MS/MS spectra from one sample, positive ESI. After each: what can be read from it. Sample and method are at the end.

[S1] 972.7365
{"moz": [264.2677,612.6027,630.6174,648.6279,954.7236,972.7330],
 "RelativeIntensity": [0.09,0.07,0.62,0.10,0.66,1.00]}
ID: [M+H]+ of Hex2Cer 18:1;O2/24:1, C54H101NO13; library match, given at the level the spectrum supports. Class: dihexosylceramide. Observed at 459 s.
Peak assignments: 972.7330 = C54H102NO13+ precursor | 954.7236 = C54H100NO12+ | 630.6174 = C42H80NO2+ | 264.2677 = C18H34N+

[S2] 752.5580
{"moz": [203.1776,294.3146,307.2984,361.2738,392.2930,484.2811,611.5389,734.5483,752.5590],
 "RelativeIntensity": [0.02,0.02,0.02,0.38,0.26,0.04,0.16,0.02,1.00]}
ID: [M+H]+ of PE O-38:5, C43H78NO7P. Estimated probability 0.99. Observed at 440 s.
Peak assignments: 752.5590 = C43H79NO7P+ precursor | 734.5483 = C43H77NO6P+ | 611.5389 = C41H71O3+ | 484.2811 = C25H43NO6P+ | 361.2738 = C23H37O3+ | 307.2984 = C21H39O+ | 294.3146 = C20H40N+

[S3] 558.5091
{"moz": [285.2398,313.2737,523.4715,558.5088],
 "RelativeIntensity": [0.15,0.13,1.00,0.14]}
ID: Tentative composition C33H68NO5+. Observed at 442 s.
Peak assignments: 558.5088 = C33H68NO5+ precursor | 523.4715 = C33H63O4+ | 313.2737 = C19H37O3+

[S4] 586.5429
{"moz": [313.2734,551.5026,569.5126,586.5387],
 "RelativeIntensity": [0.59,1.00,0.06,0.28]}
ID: Lipid: DG 16:0_16:0 (C35H68O5, [M+NH4]+). Observed at 472 s.
Peak assignments: 586.5387 = C35H72NO5+ precursor | 569.5126 = C35H69O5+ | 551.5026 = C35H67O4+ | 313.2734 = C19H37O3+

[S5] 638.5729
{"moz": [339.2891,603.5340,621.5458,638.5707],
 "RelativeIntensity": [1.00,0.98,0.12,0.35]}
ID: Fragments are those of a diacylglycerol. Mass fits DG 18:1_18:1, C39H72O5, as [M+NH4]+. Observed at 480 s.
Peak assignments: 638.5707 = C39H76NO5+ precursor | 621.5458 = C39H73O5+ | 603.5340 = C39H71O4+ | 339.2891 = C21H39O3+

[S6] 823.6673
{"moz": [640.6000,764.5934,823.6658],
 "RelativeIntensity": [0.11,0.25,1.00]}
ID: Likely formula C46H93N2O6P ([M+Na]+, ion C46H93N2NaO6P+). Class: Sphingolipids. Estimated probability 0.99. Observed at 486 s.
Peak assignments: 823.6658 = C46H93N2NaO6P+ precursor | 764.5934 = C43H84NNaO6P+

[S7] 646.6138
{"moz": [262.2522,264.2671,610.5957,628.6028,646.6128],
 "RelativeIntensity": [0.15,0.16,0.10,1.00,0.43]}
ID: The ion is C42H80NO3+. Class: Sphingolipids. Estimated probability 0.99. Observed at 488 s.
Peak assignments: 646.6128 = C42H80NO3+ precursor | 628.6028 = C42H78NO2+ | 610.5957 = C42H76NO+ | 264.2671 = C18H34N+ | 262.2522 = C18H32N+

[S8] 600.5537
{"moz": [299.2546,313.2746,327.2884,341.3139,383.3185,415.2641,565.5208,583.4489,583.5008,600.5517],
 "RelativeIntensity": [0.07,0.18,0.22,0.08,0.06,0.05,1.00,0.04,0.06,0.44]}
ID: DG 16:0_17:0, C36H70O5, [M+NH4]+; diacylglycerol by its class-specific fragments. Observed at 488 s.
Peak assignments: 600.5517 = C36H74NO5+ precursor | 565.5208 = C36H69O4+ | 327.2884 = C20H39O3+ | 313.2746 = C19H37O3+

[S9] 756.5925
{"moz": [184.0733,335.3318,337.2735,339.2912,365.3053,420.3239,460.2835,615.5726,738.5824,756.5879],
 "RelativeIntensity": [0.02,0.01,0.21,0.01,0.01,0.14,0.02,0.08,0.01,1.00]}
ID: The ion is C43H83NO7P+. Class: Glycerophospholipids. Estimated probability 1.00. Observed at 471 s.
Peak assignments: 756.5879 = C43H83NO7P+ precursor | 738.5824 = C43H81NO6P+ | 615.5726 = C41H75O3+ | 460.2835 = C23H43NO6P+ | 420.3239 = C22H47NO4P+ | 365.3053 = C23H41O3+ | 337.2735 = C21H37O3+ | 335.3318 = C23H43O+ | 184.0733 = C5H15NO4P+

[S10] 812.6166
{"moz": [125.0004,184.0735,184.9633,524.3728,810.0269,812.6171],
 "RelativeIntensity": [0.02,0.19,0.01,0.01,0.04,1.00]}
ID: Level 3: PC 38:3 | C46H86NO8P | [M+H]+. Observed at 433 s.
Peak assignments: 812.6171 = C46H87NO8P+ precursor | 524.3728 = C26H55NO7P+ | 184.0735 = C5H15NO4P+ | 125.0004 = C2H6O4P+

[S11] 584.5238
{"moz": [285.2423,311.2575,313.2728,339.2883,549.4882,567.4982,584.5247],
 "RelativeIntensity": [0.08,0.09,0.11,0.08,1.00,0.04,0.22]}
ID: Likely formula C35H66O5 ([M+NH4]+, ion C35H70NO5+). Class: Glycerolipids. Estimated probability 1.00. Observed at 447 s.
Peak assignments: 584.5247 = C35H70NO5+ precursor | 567.4982 = C35H67O5+ | 549.4882 = C35H65O4+ | 339.2883 = C21H39O3+ | 313.2728 = C19H37O3+ | 311.2575 = C19H35O3+ | 285.2423 = C17H33O3+

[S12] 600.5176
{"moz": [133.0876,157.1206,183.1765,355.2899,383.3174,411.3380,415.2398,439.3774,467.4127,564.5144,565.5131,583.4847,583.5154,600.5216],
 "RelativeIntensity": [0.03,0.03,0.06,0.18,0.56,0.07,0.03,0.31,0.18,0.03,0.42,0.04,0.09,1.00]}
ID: The ion is C35H70NO6+. Class: Glycerolipids. Estimated probability 1.00. Observed at 465 s.
Peak assignments: 600.5216 = C35H70NO6+ precursor | 467.4127 = C32H53NO+• | 439.3774 = C27H51O4+ | 383.3174 = C23H43O4+

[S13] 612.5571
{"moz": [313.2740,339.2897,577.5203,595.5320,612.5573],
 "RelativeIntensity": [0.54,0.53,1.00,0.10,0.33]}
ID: Level 3: DG 16:0_18:1 | C37H70O5 | [M+NH4]+. Observed at 475 s.
Peak assignments: 612.5573 = C37H74NO5+ precursor | 595.5320 = C37H71O5+ | 577.5203 = C37H69O4+ | 339.2897 = C21H39O3+ | 313.2740 = C19H37O3+

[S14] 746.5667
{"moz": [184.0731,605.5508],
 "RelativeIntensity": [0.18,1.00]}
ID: The ion is C41H81NO8P+. Class: Glycerophospholipids. Estimated probability 0.91. Observed at 448 s.
Peak assignments: 605.5508 = C39H73O4+ | 184.0731 = C5H15NO4P+

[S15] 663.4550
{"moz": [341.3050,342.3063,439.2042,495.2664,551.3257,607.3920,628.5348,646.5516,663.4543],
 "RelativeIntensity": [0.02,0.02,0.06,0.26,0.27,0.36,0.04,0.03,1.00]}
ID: Tris(2,4-di-tert-butylphenyl)phosphate, C42H63O4P, [M+H]+, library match (level 2). SMILES CC(C)(C)c1ccc(OP(=O)(Oc2ccc(C(C)(C)C)cc2C(C)(C)C)Oc2ccc(C(C)(C)C)cc2C(C)(C)C)c(C(C)(C)C)c1. Class: Organic acids and derivatives > Organic phosphoric acids and derivatives. Observed at 483 s.
Peak assignments: 663.4543 = C42H64O4P+ precursor | 607.3920 = C38H56O4P+ | 551.3257 = C34H48O4P+ | 495.2664 = C30H40O4P+ | 439.2042 = C26H32O4P+

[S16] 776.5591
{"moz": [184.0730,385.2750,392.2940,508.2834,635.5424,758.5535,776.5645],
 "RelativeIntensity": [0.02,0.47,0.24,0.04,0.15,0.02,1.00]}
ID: The ion is best explained as C45H79NO7P+. Observed at 432 s.
Peak assignments: 776.5645 = C45H79NO7P+ precursor | 635.5424 = C43H71O3+ | 508.2834 = C27H43NO6P+ | 385.2750 = C25H37O3+ | 184.0730 = C5H15NO4P+

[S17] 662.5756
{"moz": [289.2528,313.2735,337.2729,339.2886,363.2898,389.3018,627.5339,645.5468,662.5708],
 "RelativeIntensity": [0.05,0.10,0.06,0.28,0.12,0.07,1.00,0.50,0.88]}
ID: Level 3: DG 38:4 | C41H72O5 | [M+NH4]+. Observed at 473 s.
Peak assignments: 662.5708 = C41H76NO5+ precursor | 645.5468 = C41H73O5+ | 627.5339 = C41H71O4+ | 363.2898 = C23H39O3+ | 339.2886 = C21H39O3+ | 337.2729 = C21H37O3+ | 313.2735 = C19H37O3+ | 289.2528 = C20H33O+

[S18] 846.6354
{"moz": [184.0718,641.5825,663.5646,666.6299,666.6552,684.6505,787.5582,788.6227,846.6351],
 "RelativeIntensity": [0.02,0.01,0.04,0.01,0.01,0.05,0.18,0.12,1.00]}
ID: [M+Na]+ of PC O-40:4, C48H90NO7P. Estimated probability 0.91. Observed at 479 s.
Peak assignments: 846.6351 = C48H90NNaO7P+ precursor | 787.5582 = C45H81NaO7P+

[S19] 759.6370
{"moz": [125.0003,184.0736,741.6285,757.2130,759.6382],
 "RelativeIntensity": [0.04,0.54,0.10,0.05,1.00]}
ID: Level 3: SM 38:1;O2 | C43H87N2O6P | [M+H]+. Observed at 432 s.
Peak assignments: 759.6382 = C43H88N2O6P+ precursor | 741.6285 = C43H86N2O5P+ | 184.0736 = C5H15NO4P+ | 125.0003 = C2H6O4P+

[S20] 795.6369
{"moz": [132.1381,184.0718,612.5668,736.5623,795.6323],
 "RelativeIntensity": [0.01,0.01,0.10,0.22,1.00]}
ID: Likely formula C44H89N2O6P ([M+Na]+, ion C44H89N2NaO6P+). Class: Sphingolipids. Estimated probability 0.95. Observed at 455 s.
Peak assignments: 795.6323 = C44H89N2NaO6P+ precursor | 736.5623 = C41H80NNaO6P+ | 132.1381 = C7H18NO+

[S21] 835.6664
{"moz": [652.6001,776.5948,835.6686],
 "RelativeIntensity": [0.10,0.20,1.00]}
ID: [M+Na]+ of SM 42:2;O2, C47H93N2O6P. Estimated probability 0.99. Observed at 468 s.
Peak assignments: 835.6686 = C47H93N2NaO6P+ precursor | 776.5948 = C44H84NNaO6P+

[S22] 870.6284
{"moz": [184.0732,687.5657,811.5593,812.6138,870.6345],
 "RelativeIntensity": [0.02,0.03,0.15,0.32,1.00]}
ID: No confident match or formula. Observed at 454 s.

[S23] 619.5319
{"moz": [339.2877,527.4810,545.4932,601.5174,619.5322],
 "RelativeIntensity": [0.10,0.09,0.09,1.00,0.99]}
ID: Likely formula C39H70O5 ([M+H]+, ion C39H71O5+). Class: Glycerolipids. Estimated probability 0.97. Observed at 463 s.
Peak assignments: 619.5322 = C39H71O5+ precursor | 601.5174 = C39H69O4+ | 545.4932 = C36H65O3+ | 527.4810 = C36H63O2+ | 339.2877 = C21H39O3+

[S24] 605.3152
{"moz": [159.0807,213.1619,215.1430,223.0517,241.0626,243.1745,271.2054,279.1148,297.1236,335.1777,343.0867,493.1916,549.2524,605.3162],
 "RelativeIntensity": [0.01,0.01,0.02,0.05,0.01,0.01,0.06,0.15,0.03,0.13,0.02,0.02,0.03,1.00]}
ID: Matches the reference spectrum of Bis (2,4-di-tert-butylphenyl) pentaerythritol diphosphite. Formula C33H50O6P2, ion [M+H]+, structure CC(C)(C)c1ccc(OP2OCC3(CO2)COP(Oc2ccc(C(C)(C)C)cc2C(C)(C)C)OC3)c(C(C)(C)C)c1. Observed at 429 s.
Peak assignments: 605.3162 = C33H51O6P2+ precursor | 335.1777 = C19H28O3P+ | 271.2054 = C19H27O+ | 243.1745 = C17H23O+ | 223.0517 = C11H12O3P+ | 215.1430 = C15H19O+ | 159.0807 = C11H11O+

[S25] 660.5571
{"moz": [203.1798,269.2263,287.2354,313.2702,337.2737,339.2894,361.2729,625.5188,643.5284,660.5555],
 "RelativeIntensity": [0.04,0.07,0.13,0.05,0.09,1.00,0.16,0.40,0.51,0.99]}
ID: diacylglycerol; DG 18:1_20:4; C41H70O5; [M+NH4]+. Observed at 455 s.
Peak assignments: 660.5555 = C41H74NO5+ precursor | 643.5284 = C41H71O5+ | 625.5188 = C41H69O4+ | 361.2729 = C23H37O3+ | 339.2894 = C21H39O3+ | 337.2737 = C21H37O3+ | 287.2354 = C20H31O+ | 269.2263 = C20H29+ | 203.1798 = C15H23+

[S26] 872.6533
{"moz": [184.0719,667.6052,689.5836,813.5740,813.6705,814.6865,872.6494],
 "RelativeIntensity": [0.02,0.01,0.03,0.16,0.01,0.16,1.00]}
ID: [M+Na]+ of PC O-42:5, C50H92NO7P. Estimated probability 0.96. Observed at 479 s.
Peak assignments: 872.6494 = C50H92NNaO7P+ precursor | 813.5740 = C47H83NaO7P+

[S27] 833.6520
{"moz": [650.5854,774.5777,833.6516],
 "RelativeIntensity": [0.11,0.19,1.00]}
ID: [M+Na]+ of SM 42:3;O2, C47H91N2O6P. Estimated probability 1.00. Observed at 443 s.
Peak assignments: 833.6516 = C47H91N2NaO6P+ precursor | 774.5777 = C44H82NNaO6P+

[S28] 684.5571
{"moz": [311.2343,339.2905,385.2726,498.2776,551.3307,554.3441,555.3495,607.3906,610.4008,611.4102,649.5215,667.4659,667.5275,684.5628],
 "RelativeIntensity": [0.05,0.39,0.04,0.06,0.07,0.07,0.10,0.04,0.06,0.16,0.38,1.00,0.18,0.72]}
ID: [M+NH4]+ of DG 18:1_22:6, C43H70O5 (rule-based lipid annotation). Observed at 452 s.
Peak assignments: 684.5628 = C43H74NO5+ precursor | 667.5275 = C43H71O5+ | 649.5215 = C43H69O4+ | 385.2726 = C25H37O3+ | 339.2905 = C21H39O3+

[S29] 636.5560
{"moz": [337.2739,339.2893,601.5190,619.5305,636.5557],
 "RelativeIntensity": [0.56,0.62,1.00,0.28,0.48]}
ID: diacylglycerol; DG 18:1_18:2; C39H70O5; [M+NH4]+. Observed at 457 s.
Peak assignments: 636.5557 = C39H74NO5+ precursor | 619.5305 = C39H71O5+ | 601.5190 = C39H69O4+ | 339.2893 = C21H39O3+ | 337.2739 = C21H37O3+

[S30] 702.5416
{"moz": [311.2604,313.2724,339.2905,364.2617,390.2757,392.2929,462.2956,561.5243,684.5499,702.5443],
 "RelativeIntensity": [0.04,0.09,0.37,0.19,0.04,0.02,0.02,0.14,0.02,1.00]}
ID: Likely formula C39H76NO7P ([M+H]+, ion C39H77NO7P+). Class: Glycerophospholipids. Estimated probability 1.00. Observed at 432 s.
Peak assignments: 702.5443 = C39H77NO7P+ precursor | 561.5243 = C37H69O3+ | 462.2956 = C23H45NO6P+ | 392.2929 = C20H43NO4P+ | 390.2757 = C20H41NO4P+ | 339.2905 = C21H39O3+ | 313.2724 = C19H37O3+ | 311.2604 = C22H33N+•

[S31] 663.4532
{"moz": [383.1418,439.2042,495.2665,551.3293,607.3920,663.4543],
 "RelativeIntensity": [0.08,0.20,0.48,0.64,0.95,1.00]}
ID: Level 2: Tris(2,4-di-tert-butylphenyl)phosphate | C42H63O4P | [M+H]+ | CC(C)(C)c1ccc(OP(=O)(Oc2ccc(C(C)(C)C)cc2C(C)(C)C)Oc2ccc(C(C)(C)C)cc2C(C)(C)C)c(C(C)(C)C)c1. Belongs to Organic acids and derivatives / Organic phosphoric acids and derivatives. Observed at 452 s.
Peak assignments: 663.4543 = C42H64O4P+ precursor | 607.3920 = C38H56O4P+ | 551.3293 = C34H48O4P+ | 495.2665 = C30H40O4P+ | 439.2042 = C26H32O4P+ | 383.1418 = C22H24O4P+

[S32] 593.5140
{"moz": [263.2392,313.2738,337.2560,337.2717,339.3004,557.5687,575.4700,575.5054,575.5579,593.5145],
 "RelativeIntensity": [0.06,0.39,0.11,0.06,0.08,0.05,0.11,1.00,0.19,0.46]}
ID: Likely formula C37H68O5 ([M+H]+, ion C37H69O5+). Class: Glycerolipids. Estimated probability 0.96. Observed at 459 s.
Peak assignments: 593.5145 = C37H69O5+ precursor | 575.5054 = C37H67O4+ | 337.2717 = C21H37O3+ | 313.2738 = C19H37O3+

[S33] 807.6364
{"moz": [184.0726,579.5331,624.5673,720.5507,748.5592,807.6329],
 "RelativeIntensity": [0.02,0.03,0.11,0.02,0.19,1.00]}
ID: [M+Na]+ of SM 40:2;O2, C45H89N2O6P. Estimated probability 0.98. Observed at 438 s.
Peak assignments: 807.6329 = C45H89N2NaO6P+ precursor | 748.5592 = C42H80NNaO6P+

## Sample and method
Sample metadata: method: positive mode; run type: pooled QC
Dataset: Metabolomics Workbench ST000753 - GNPS - Comparison of the metabolome and lipidome of wild type and mdx/mTR mice
